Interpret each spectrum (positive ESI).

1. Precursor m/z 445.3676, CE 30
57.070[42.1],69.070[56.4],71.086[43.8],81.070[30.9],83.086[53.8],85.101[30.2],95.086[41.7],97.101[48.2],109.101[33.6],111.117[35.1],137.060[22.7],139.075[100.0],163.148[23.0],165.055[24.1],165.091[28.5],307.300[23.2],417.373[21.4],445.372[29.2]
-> Composition C29H49O3+; not identified further. Estimated probability 0.98. RT = 7.1 min.
Assigned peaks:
  445.372 precursor
  417.373 C28H49O2+ loss of CO
  307.300 C21H39O+ loss of C8H10O2
  165.091 C10H13O2+
  165.055 C9H9O3+
  163.148 C12H19+
  139.075 C8H11O2+
  137.060 C8H9O2+
  111.117 C8H15+
  109.101 C8H13+
  97.101 C7H13+
  95.086 C7H11+
  85.101 C6H13+
  83.086 C6H11+
  81.070 C6H9+
  71.086 C5H11+
  69.070 C5H9+
  57.070 C4H9+

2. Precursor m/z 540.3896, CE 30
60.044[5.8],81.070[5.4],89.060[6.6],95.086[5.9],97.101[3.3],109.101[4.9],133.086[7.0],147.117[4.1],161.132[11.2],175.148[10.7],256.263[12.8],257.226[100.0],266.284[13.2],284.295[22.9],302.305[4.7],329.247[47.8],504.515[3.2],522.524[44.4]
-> Composition C30H54NO7+; not identified further. Class: Prenol lipids. Estimated probability 0.93. RT = 7.1 min.
Assigned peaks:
  302.305 C18H40NO2+
  284.295 C18H38NO+
  266.284 C18H36N+
  257.226 C19H29+
  256.263 C16H34NO+
  175.148 C13H19+
  161.132 C12H17+
  147.117 C11H15+
  109.101 C8H13+
  95.086 C7H11+
  81.070 C6H9+

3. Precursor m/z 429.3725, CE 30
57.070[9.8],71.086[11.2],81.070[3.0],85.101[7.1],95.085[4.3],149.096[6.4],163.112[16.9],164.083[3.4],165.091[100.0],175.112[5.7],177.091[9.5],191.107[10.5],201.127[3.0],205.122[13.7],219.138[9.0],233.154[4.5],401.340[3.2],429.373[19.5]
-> No annotation. RT = 7.1 min

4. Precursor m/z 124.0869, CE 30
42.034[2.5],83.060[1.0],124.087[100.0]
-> Composition C6H10N3+; not identified further. Estimated probability 0.98. RT = 7.1 min.
Assigned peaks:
  124.087 precursor
  83.060 C4H7N2+ loss of C2H3N
  42.034 C2H4N+ loss of C4H6N2

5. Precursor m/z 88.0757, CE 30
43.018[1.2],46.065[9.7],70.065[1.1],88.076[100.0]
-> Ion C4H10NO+, likely [M+H]+ of C4H9NO; structure open. Estimated probability 0.99. RT = 7.1 min.
Assigned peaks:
  88.076 precursor
  70.065 C4H8N+ loss of H2O
  46.065 C2H8N+ loss of C2H2O
  43.018 C2H3O+ loss of C2H7N
Ranked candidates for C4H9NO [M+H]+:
  Dimethylacetamide, CC(=O)N(C)C, p=0.37
  N-ethylacetamide, CCNC(C)=O, p=0.11
  other, p=0.52

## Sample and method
Species: Lacticaseibacillus casei
MS platform: Thermo Orbitrap Exploris 120
Medium: MRS
Treatment: hydrogen peroxide oxidative stress
Material: bacterial cells
Genotype: wild type
Dose: 1.5 mM
Method: positive ion mode, reversed phase
Time: 2 hours
Data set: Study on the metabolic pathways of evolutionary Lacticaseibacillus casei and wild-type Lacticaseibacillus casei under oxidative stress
